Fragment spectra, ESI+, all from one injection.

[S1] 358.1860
126.0913	999	C7H12NO+
340.1752	387	C17H26NO6+ (H2O lost)
212.1281	193	C11H18NO3+
83.0854	149	C6H11+
213.1356	142
358.1844	107	C17H28NO7+ (precursor)
214.1435	61	C11H20NO3+
55.0546	48	C4H7+
196.1328	48	C11H18NO2+
Call: Precursor ion composition C17H28NO7+; no structure assigned. RT 10.8 min.

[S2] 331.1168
313.1067	999	C18H17O5+ (H2O lost)
295.0963	490	C18H15O4+ (2 H2O lost)
271.0954	321	C16H15O4+ (C2H4O2 lost)
147.0439	217	C9H7O2+
149.0600	181	C9H9O2+
123.0439	181	C7H7O2+
281.0805	164	C17H13O4+ (CH6O2 lost)
277.0858	158	C18H13O3+ (3 H2O lost)
285.1494	157
313.2162	94
253.0856	93	C16H13O3+ (C2H6O3 lost)
298.0833	81
295.2044	79
86.0964	66
285.1179	65
92.0816	58
313.0729	58
267.1384	52
165.0540	48	C9H9O3+
207.1417	44
225.0899	43
295.1669	42
Call: Tentative composition C18H19O6+. Estimated probability 0.54. RT 10.6 min.
Ranked candidates for C18H18O6 [M+H]+: 10% Americanol A, OCC=Cc1ccc2c(c1)OC(CO)C(c1ccc(O)c(O)c1)O2; 4% Isoamericanol A, OCC=Cc1ccc2c(c1)OC(c1ccc(O)c(O)c1)C(CO)O2; 86% not listed

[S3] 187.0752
187.0752	999	C12H11O2+ (precursor)
145.0647	666	C10H9O+ (C2H2O lost)
88.0215	284
159.0802	146	C11H11O+ (CO lost)
178.0459	73
83.0854	48
107.0492	44	C7H7O+ (C5H4O lost)
159.1165	29
Call: Ion formula C12H11O2+; adduct and structure open. Estimated probability 0.99. RT 10.8 min.

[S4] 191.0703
131.0491	999	C9H7O+ (C2H4O2 lost)
191.0701	716	C11H11O3+ (precursor)
145.0648	710	C10H9O+ (CH2O2 lost)
173.0962	556
145.1014	164
147.0801	133	C10H11O+ (CO2 lost)
173.1319	115
131.0852	113
121.0282	112	C7H5O2+ (C4H6O lost)
117.0697	112	C9H9+ (C2H2O3 lost)
107.0492	99	C7H7O+ (C4H4O2 lost)
167.9765	90
163.0761	88	C10H11O2+ (CO lost)
135.0798	81	C9H11O+ (C2O2 lost)
173.0599	75	C11H9O2+ (H2O lost)
107.0854	74	C8H11+ (C3O3 lost)
163.1118	67
149.0953	52
91.0542	49	C7H7+
75.0659	47
182.1494	46
174.0626	41
Call: Ion formula C11H11O3+; adduct and structure open. Estimated probability 1.00. RT 10.7 min.
Ranked candidates for C11H12O4 [M+H-H2O]+: 15% 5-(3,4-Dihydroxybenzyl)-4,5-dihydrofuran-2(3H)-one, O=C1CCC(Cc2ccc(O)c(O)c2)O1; 5% 3-phenylpentanedioic acid, O=C(O)CC(CC(=O)O)c1ccccc1; 80% not listed

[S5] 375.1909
273.1595	999	C16H21N2O2+
331.1648	326	C18H23N2O4+ (C2H4O lost)
210.1277	285	C15H16N+
375.1907	103	C20H27N2O5+ (precursor)
84.0805	82	C5H10N+
317.1497	79	C17H21N2O4+ (C3H6O lost)
194.0810	78	C10H12NO3+
313.1537	76	C18H21N2O3+ (C2H6O2 lost)
285.1586	61
144.0806	58	C10H10N+
Call: C20H27N2O5+; most likely C20H26N2O5 as [M+H]+. No structure assigned. Estimated probability 0.88. RT 10.8 min.

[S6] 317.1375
281.1170	999	C18H17O3+ (2 H2O lost)
133.0647	678	C9H9O+
107.0491	353	C7H7O+
187.0752	331	C12H11O2+
263.1061	224	C18H15O2+ (3 H2O lost)
205.0862	134	C12H13O3+
145.0647	108	C10H9O+
239.1073	98	C16H15O2+ (C2H6O3 lost)
299.1370	86
299.1001	81
161.0595	81	C10H9O2+
271.1065	69
179.0704	67	C10H11O3+
155.0702	62	C8H11O3+
257.1281	49
Call: C18H21O5+; most likely C18H20O5 as [M+H]+. No structure assigned. Estimated probability 0.96. RT 10.8 min.

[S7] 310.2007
251.1276	999	C14H19O4+ (C3H9N lost)
142.0863	223	C7H12NO2+
310.2018	162	C17H28NO4+ (precursor)
161.0960	125	C11H13O+
73.0285	94	C3H5O2+
Call: Tentative composition C17H28NO4+. Estimated probability 0.81. RT 10.7 min.

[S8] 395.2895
377.2794	999	C22H37N2O3+ (H2O lost)
359.2686	436	C22H35N2O2+ (2 H2O lost)
395.2902	395	C22H39N2O4+ (precursor)
72.0808	209	C4H10N+
342.2441	174
271.1688	105
360.2531	93	C22H34NO3+ (H2O + NH3 lost)
126.0914	70	C7H12NO+
253.1593	62
70.0651	52	C4H8N+
81.0700	49	C6H9+
243.1745	47
288.1960	43
175.0750	42	C11H11O2+
Call: C22H39N2O4+; most likely C22H38N2O4 as [M+H]+. No structure assigned. Estimated probability 0.91. RT 10.8 min.

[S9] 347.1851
347.1847	999	C20H27O5+ (precursor)
147.0440	604	C9H7O2+
311.1996	429
329.2107	410
161.0597	116	C10H9O2+
293.1895	113
271.1688	94	C18H23O2+ (C2H4O3 lost)
301.1790	84	C19H25O3+ (CH2O2 lost)
283.1687	80	C19H23O2+ (CH2O2 + H2O lost)
293.1530	74	C20H21O2+ (3 H2O lost)
105.0335	68	C7H5O+
201.1277	65	C14H17O+
251.1791	63	C19H23+ (CH4O5 lost)
269.1895	61	C19H25O+ (CH2O4 lost)
265.1585	59	C19H21O+ (CH6O4 lost)
311.1644	55	C20H23O3+ (2 H2O lost)
145.1013	48	C11H13+
329.1750	43	C20H25O4+ (H2O lost)
173.0960	42	C12H13O+
255.1377	40	C17H19O2+ (C3H8O3 lost)
189.0912	38	C12H13O2+
237.1274	38	C17H17O+
149.1324	38	C11H17+
137.0598	36	C8H9O2+
147.1165	36	C11H15+
191.1431	35	C13H19O+
206.0813	33
85.0646	31	C5H9O+
Call: Ion formula C20H27O5+; adduct and structure open. Estimated probability 0.95. RT 10.8 min.

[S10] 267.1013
107.0491	999	C7H7O+
249.0909	617	C17H13O2+ (H2O lost)
221.0962	533	C16H13O+ (CH2O2 lost)
267.1007	483	C17H15O3+ (precursor)
145.0647	303	C10H9O+
239.1064	184	C16H15O2+ (CO lost)
147.0439	180	C9H7O2+
123.0441	148	C7H7O2+
155.0815	144
121.0284	121	C7H5O2+
173.0595	110	C11H9O2+ (C6H6O lost)
231.0795	83	C17H11O+ (2 H2O lost)
152.0706	70
225.0906	58	C15H13O2+ (C2H2O lost)
95.0489	42	C6H7O+
Call: Ion formula C17H15O3+; adduct and structure open. Estimated probability 1.00. RT 10.6 min.

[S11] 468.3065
156.0767	999	C6H10N3O2+
468.3067	884	C24H42N3O6+ (precursor)
110.0713	254	C5H8N3+
343.1646	54
52.0338	43
Call: C24H42N3O6+; most likely C24H41N3O6 as [M+H]+. No structure assigned. Likely class: Carboxylic acids and derivatives. Estimated probability 0.95. RT 10.8 min.

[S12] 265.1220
265.1224	999	C18H17O2+ (precursor)
107.0491	836	C7H7O+
133.0648	329	C9H9O+
121.0647	256	C8H9O+
247.0754	243
171.0804	168	C12H11O+ (C6H6O lost)
237.0909	152	C16H13O2+ (C2H4 lost)
145.0648	81	C10H9O+
223.0749	66	C15H11O2+ (C3H6 lost)
247.1123	58	C18H15O+ (H2O lost)
210.0675	56
157.0644	51	C11H9O+
250.0990	48
236.0829	47
219.0820	37
Call: Ion formula C18H17O2+; adduct and structure open. Estimated probability 1.00. RT 10.7 min.
Ranked candidates: 6% 5,6,11,12-tetrahydrochrysene-2,8-diol, Oc1ccc2c(c1)CCC1=C2CCc2cc(O)ccc21 as [M+H]+; 4% 3'-methyl-2,2'-spirobi[1,3-dihydroindene]-1',5,5'-triol, CC1c2cc(O)ccc2C(O)C12Cc1ccc(O)cc1C2 as [M+H-H2O]+; 90% not listed

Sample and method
Organism or sample type: Homo sapiens
Preparation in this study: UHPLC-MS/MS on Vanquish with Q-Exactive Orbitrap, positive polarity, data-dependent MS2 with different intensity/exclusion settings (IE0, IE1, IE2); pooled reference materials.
Extract: wet
Method: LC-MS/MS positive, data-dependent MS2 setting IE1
Treatment: omnivore diet
Material: stool
Data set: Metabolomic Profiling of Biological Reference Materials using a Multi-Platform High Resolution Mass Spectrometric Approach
